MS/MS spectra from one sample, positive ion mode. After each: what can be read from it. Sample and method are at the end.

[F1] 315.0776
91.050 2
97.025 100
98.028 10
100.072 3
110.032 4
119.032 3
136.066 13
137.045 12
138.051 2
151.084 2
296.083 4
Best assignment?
Composition C11H15N4O5S+; not identified further. (p = 0.96). Retention time: 2.7 min.

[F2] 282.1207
94.036 23
96.054 13 C4H6N3+
106.036 13
107.037 4
108.045 21 C6H6NO+
109.048 10
110.029 3
119.030 5
121.053 3
123.065 33
124.106 3
126.028 5 C4H4N3O2+
129.046 4
133.053 3
135.047 12
137.046 11 C5H5N4O+
148.055 4
150.077 100 C6H8N5+
182.108 3
264.100 5
280.142 3
282.121 67 precursor
What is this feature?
Composition C11H16N5O4+; not identified further. Likely class: Purine nucleosides. (p = 0.97). Retention time: 3.5 min.

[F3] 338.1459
94.040 2
97.023 2
108.048 1
115.039 1
120.044 6 C7H6NO+
121.050 10
122.057 3
123.066 3
127.038 2
137.070 1
149.067 4
162.078 2
164.094 51
165.095 6
336.132 2
338.145 100 precursor
Identity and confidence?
C14H20N5O5+; most likely C14H19N5O5 as [M+H]+. No structure assigned. (p = 0.97). Retention time: 6.4 min.

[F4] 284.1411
115.054 4
154.064 7 C11H8N+
155.073 4
181.077 7 C12H9N2+
182.086 29
183.091 5
206.087 9
209.112 2
221.112 3
249.102 16 C16H13N2O+ (H2O + NH3 lost)
250.106 5
266.126 10 C16H16N3O+ (H2O lost)
267.113 100 C16H15N2O2+ (NH3 lost)
268.117 20
269.114 2
284.139 63 precursor
Identity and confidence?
C16H18N3O2+; most likely C16H17N3O2 as [M+H]+. No structure assigned. Likely class: Harmala alkaloids. (p = 0.99). Retention time: 6.5 min.
Ranked candidates for C16H17N3O2 [M+H]+: NC(=O)C(CCO)Cc1nccc2c1[nH]c1ccccc12 (in silico), p=0.16; something else, p=0.84

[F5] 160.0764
89.037 8 C7H5+ (C3H5NO lost)
103.046 35
104.062 36
105.071 43 C8H9+ (C2HNO lost)
115.053 100 C9H7+ (CH3NO lost)
116.068 31
117.056 58
118.065 73 C8H8N+ (C2H2O lost)
120.053 69
125.998 4
130.060 25
132.062 30
133.066 43
134.026 16
What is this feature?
C10H10NO+; most likely C10H9NO as [M+H]+. No structure assigned. (p = 0.91). Retention time: 7.0 min.
Ranked candidates for C10H9NO [M+H]+: Drinidene, NC=C1Cc2ccccc2C1=O, p=0.22; 3-imino-1,4-dihydronaphthalen-2-one, N=C1Cc2ccccc2CC1=O, p=0.05; something else, p=0.73

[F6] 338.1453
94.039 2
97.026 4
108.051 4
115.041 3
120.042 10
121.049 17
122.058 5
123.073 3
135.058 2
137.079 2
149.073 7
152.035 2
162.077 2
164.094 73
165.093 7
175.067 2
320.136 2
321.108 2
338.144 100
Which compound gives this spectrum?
C14H20N5O5+; most likely C14H19N5O5 as [M+H]+. No structure assigned. Likely class: Purine nucleosides. (p = 0.96). Retention time: 7.0 min.

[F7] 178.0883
89.034 16
91.051 17
93.054 10
103.053 18 C8H7+ (C2H5NO2 lost)
104.048 44 C7H6N+ (C3H6O2 lost)
105.062 10
106.063 37 C7H8N+ (C3H4O2 lost)
107.068 7
113.039 6 C9H5+ (CH7NO2 lost)
115.053 84 C9H7+ (CH5NO2 lost)
116.052 29
117.056 100
118.062 40
119.068 6
120.077 19
130.064 28 C9H8N+ (CH4O2 lost)
131.069 8
132.069 79
133.069 13
140.049 8
142.065 22 C10H8N+ (2 H2O lost)
160.077 28 C10H10NO+ (H2O lost)
Which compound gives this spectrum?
C10H12NO2+; most likely C10H11NO2 as [M+H]+. No structure assigned. (p = 0.95). Retention time: 7.1 min.

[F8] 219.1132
91.048 14 C2H7N2O2+
95.006 3
96.058 4
103.052 100 C8H7+
104.054 8
105.062 8
106.065 4 C7H8N+
107.055 2
108.040 4
113.029 13
115.052 3
117.058 7
118.059 5
119.062 3
120.081 77 C8H10N+ (C4H5NO2 lost)
121.090 9
123.065 5
128.054 8
129.056 3
146.091 3
150.080 10
162.130 3
Which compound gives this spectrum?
C12H15N2O2+; most likely C12H14N2O2 as [M+H]+. No structure assigned. (p = 0.93). Retention time: 7.2 min.
Ranked candidates for C12H14N2O2 [M+H]+: Cyclo(L-Phe-Ala), CC1NC(=O)C(Cc2ccccc2)NC1=O, p=0.15; something else, p=0.85

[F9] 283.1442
104.048 5 C7H6N+
105.046 2 C6H5N2+
106.058 2
110.055 2
120.045 16 C7H6NO+
130.065 10 C9H8N+
134.056 2
140.050 2 C10H6N+
146.073 3
147.056 5 C8H7N2O+
155.066 3
160.113 2 C11H14N+
181.092 2
182.085 4
183.066 2
264.099 2
265.136 13
266.134 8
267.114 35 C16H15N2O2+ (CH4 lost)
268.140 2
281.126 3
283.142 100 precursor
What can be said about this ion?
C17H19N2O2+; most likely C17H18N2O2 as [M+H]+. No structure assigned. (p = 0.91). Retention time: 8.9 min.

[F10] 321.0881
229.079 1
230.085 1
231.095 1
247.082 1
257.073 3 C17H9N2O+ (CH2O2 + H2O lost)
258.077 8
259.083 8
260.090 2
263.080 1 C16H11N2O2+ (C2H2O2 lost)
275.082 1
277.095 7 C17H13N2O2+ (CO2 lost)
278.097 2
284.065 1
285.064 2
286.071 1
303.076 14 C18H11N2O3+ (H2O lost)
304.083 3
305.086 1
321.088 100 precursor
What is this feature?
C18H13N2O4+; most likely C18H12N2O4 as [M+H]+. No structure assigned. (p = 0.94). Retention time: 10.4 min.

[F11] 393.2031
155.059 1
259.145 30 C15H19N2O2+
260.146 5
278.107 2
282.121 1
357.178 1
375.190 19 C20H27N2O5+ (H2O lost)
376.189 4
393.202 100 precursor
Which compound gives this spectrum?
C20H29N2O6+; most likely C20H28N2O6 as [M+H]+. No structure assigned. Likely class: Diazanaphthalenes. (p = 0.96). Retention time: 11.2 min.
Ranked candidates for C20H28N2O6 [M+H]+: Hunanamycin A, Cc1cc2c3c(c1C)C(C)(C)CCn3c(=O)c(=O)n2CC(O)C(O)C(O)CO, p=0.49; Cc1cc2nc(OCC(O)C(O)C(O)CO)c(=O)n3c2c(c1C)C(C)(C)CC3, p=0.17; something else, p=0.34

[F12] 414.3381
94.061 1
96.078 3
98.093 1
105.069 1 C8H9+
107.084 1 C8H11+
109.099 1 C8H13+
114.091 28 C6H12NO+
115.093 2
133.100 1 C10H13+
142.120 1
145.100 1 C11H13+
157.101 1 C12H13+
398.303 2 C26H40NO2+ (CH4 lost)
399.308 1
412.319 2
414.338 100 precursor
Annotation?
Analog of Solanidine (CC1CCC2C(C)C3C(CC4C5CC=C6CC(O)CCC6(C)C5CCC43C)N2C1); mass difference +15.9949, +O. 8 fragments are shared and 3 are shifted. Ion C27H44NO2+, neutral C27H43NO2. The formula is firmer than the structure. Retention time: 11.3 min.

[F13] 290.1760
91.049 3
103.052 3
104.048 100 C7H6N+
105.055 21 C4H9O3+
106.059 2
109.096 6
115.054 3
116.062 2
117.068 3
130.065 3
132.042 39 C8H6NO+
133.049 3
134.064 3
143.072 4
144.079 2
150.056 35 C8H8NO2+
151.058 4
272.163 28 C17H22NO2+ (H2O lost)
273.165 7
290.176 80 precursor
What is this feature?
Formula only (level 4): ion C17H24NO3+; adduct uncertain. Retention time: 12.4 min.

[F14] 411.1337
120.049 4
121.029 2
246.094 6
256.081 6
273.078 6
274.087 100
275.086 20
345.106 2
347.119 3
393.123 5 C15H15F2N8O3+ (H2O lost)
409.202 3
409.289 2
411.135 65 precursor
Annotation?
C15H17F2N8O4+ fits the precursor and fragments; [M+H]+ of C15H16F2N8O4. Structure not assigned. Retention time: 12.6 min.

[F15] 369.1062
116.049 4 C8H6N+
120.045 9 C7H6NO+
130.062 4
132.046 6 C8H6NO+
140.046 2
146.029 2
258.080 5
259.085 7 C17H11N2O+
287.085 13
289.099 13 C18H13N2O2+ (CH4O4 lost)
290.102 3
291.076 4
315.076 72 C19H11N2O3+ (3 H2O lost)
316.077 17
333.086 100 C19H13N2O4+ (2 H2O lost)
334.088 27
335.092 4
349.114 3
350.148 3
351.093 22 C19H15N2O5+ (H2O lost)
352.102 7
367.134 3
Annotation?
C19H17N2O6+; most likely C19H16N2O6 as [M+H]+. No structure assigned. (p = 0.94). Retention time: 12.8 min.

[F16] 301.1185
104.050 22 C7H6N+
105.032 33 C7H5O+
106.041 4
107.049 80 C7H7O+
108.055 8
111.043 5 C6H7O2+
116.073 5
117.065 3
120.049 6
121.049 6 C4H9O4+
129.065 3
130.060 3
132.043 100 C8H6NO+
133.052 9
135.040 7 C3H7N2O4+
150.054 18 C8H8NO2+
152.072 7 C8H10NO2+
266.134 5
282.115 6
283.108 6 C16H15N2O3+ (H2O lost)
284.131 5
285.117 6
Which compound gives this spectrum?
Composition C16H17N2O4+; not identified further. (p = 0.92). Retention time: 12.9 min.

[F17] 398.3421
95.082 1
98.095 53 C6H12N+
99.096 5
105.068 3
107.083 3
109.099 3 C8H13+
117.068 1
119.083 2 C9H11+
121.100 2 C9H13+
126.126 9 C8H16N+
131.084 2 C10H11+
133.100 4 C10H13+
143.084 2
145.101 3 C11H13+
147.116 3 C11H15+
150.127 2
157.100 4 C12H13+
159.116 4 C12H15+
382.310 4 C26H40NO+ (CH4 lost)
383.315 2
396.326 9
398.343 100 precursor
Best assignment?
Level 3: C27H43NO | [M+H]+ | Solanidine or isomer | CC1C2CCC(C)CN2C2CC3C4CC=C5CC(O)CCC5(C)C4CCC3(C)C12. Compound class: Steroids and steroid derivatives. Retention time: 12.9 min.

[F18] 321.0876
247.088 11 C16H11N2O+ (C2H2O3 lost)
248.093 4
275.082 7 C17H11N2O2+ (CH2O2 lost)
303.077 100 C18H11N2O3+ (H2O lost)
304.079 25
305.080 3
321.087 59 precursor
Which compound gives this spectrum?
C18H13N2O4+; most likely C18H12N2O4 as [M+H]+. No structure assigned. (p = 0.96). Retention time: 14.1 min.

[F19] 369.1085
101.057 14 C5H9O2+
120.042 15 C7H6NO+
130.057 7
132.044 8 C8H6NO+
144.043 5 C9H6NO+
148.044 7
258.070 6
259.083 9
275.085 9
287.080 18 C18H11N2O2+ (CH6O4 lost)
289.096 15 C18H13N2O2+ (CH4O4 lost)
290.091 6
303.077 8 C18H11N2O3+ (CH6O3 lost)
305.092 5 C18H13N2O3+ (CH2O2 + H2O lost)
315.073 100 C19H11N2O3+ (3 H2O lost)
316.076 22
321.081 9
333.085 81 C19H13N2O4+ (2 H2O lost)
334.085 14
351.098 47 C19H15N2O5+ (H2O lost)
352.096 11
369.106 5 precursor
Identity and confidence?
C19H17N2O6+; most likely C19H16N2O6 as [M+H]+. No structure assigned. (p = 0.93). Retention time: 14.7 min.

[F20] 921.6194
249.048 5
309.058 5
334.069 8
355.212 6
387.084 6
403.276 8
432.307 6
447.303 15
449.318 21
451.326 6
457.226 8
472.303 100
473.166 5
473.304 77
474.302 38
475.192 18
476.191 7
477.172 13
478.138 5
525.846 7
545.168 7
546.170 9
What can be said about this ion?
Composition C52H86N2NaO10+; not identified further. This ion alone may not settle the call. (p = 0.96). Retention time: 17.4 min.

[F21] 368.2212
91.051 4
104.047 5
105.068 14 C8H9+
117.069 3
119.078 4
131.078 3
132.044 23 C8H6NO+
133.100 2
150.054 6 C8H8NO2+
290.073 2
294.183 6 C20H24NO+ (C3H6O2 lost)
298.176 6 C19H24NO2+ (C4H6O lost)
312.194 100 C20H26NO2+ (C3H4O lost)
313.203 8
322.103 2
350.207 9 C23H28NO2+ (H2O lost)
351.218 3
352.210 13
353.221 3
368.220 68 precursor
What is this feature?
Best ion formula, uncertain: C23H30NO3+. (p = 0.83). Retention time: 17.8 min.

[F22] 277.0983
177.072 1
204.084 2
216.068 1
229.079 1
230.082 1
231.089 1
257.069 2
258.077 3
259.085 25 C17H11N2O+ (H2O lost)
260.089 7
261.092 1
277.097 100 precursor
What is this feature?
C17H13N2O2+; most likely C17H12N2O2 as [M+H]+. No structure assigned. (p = 0.96). Retention time: 17.9 min.

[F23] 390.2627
95.082 24
105.069 51 C8H9+
106.064 13 C7H8N+
107.082 30
109.099 19 C8H13+
119.085 28 C9H11+
120.044 18 C7H6NO+
121.096 12
130.064 14 C9H8N+
132.043 100 C8H6NO+
150.057 21
324.197 12 C21H26NO2+ (C2H10O2 lost)
337.252 15
342.203 12 C21H28NO3+ (C2H8O lost)
352.225 36
354.239 77 C23H32NO2+ (2 H2O lost)
355.260 54
370.239 68
371.244 35
372.251 94 C23H34NO3+ (H2O lost)
373.263 36
390.261 35 precursor
What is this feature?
Best ion formula, uncertain: C23H36NO4+. (p = 0.73). Retention time: 18.4 min.

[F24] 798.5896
309.260 2
337.252 6 C24H33O+
338.251 4
355.262 65 C24H35O2+
356.264 28
357.260 3
373.272 32 C24H37O3+
374.277 15
375.274 2
391.281 4
403.271 3
408.307 100 C24H42NO4+
409.308 49
410.257 4
413.262 7 C26H37O4+
419.256 5 C28H35O3+
781.565 3
782.555 5 C47H76NO8+ (CH4 lost)
Annotation?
Composition C48H80NO8+; not identified further. This ion alone may not settle the call. (p = 0.95). Retention time: 18.5 min.

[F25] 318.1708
91.048 3
95.085 3
103.048 7
104.046 4
105.064 3
106.062 3
117.058 5
124.120 3
130.070 2
135.850 3
250.120 3
254.128 3
268.131 69 C17H18NO2+ (CH6O2 lost)
269.137 15
274.171 3
275.177 2
281.214 3
286.138 5
300.158 100 C18H22NO3+ (H2O lost)
301.159 16
302.187 2
316.112 4
What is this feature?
Composition C18H24NO4+; not identified further. (p = 0.95). Retention time: 20.1 min.

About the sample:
Organism: Streptomyces
MS platform: micrOTOF-Q II
Preparation in this study: Cultures in A1 liquid medium extracted with ethyl acetate; reverse phase C18 LC-MS on micrOTOF-Q II, electrospray positive mode.
Sample: medium: A1 liquid medium; insecticidal activity class: C; setting: deep sea; extract: ethyl acetate; method: C18 reverse phase, ESI positive, micrOTOF-Q II; material: bacterial culture extract
Study: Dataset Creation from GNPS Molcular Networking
Keywords: Marine, Bacteria
Repository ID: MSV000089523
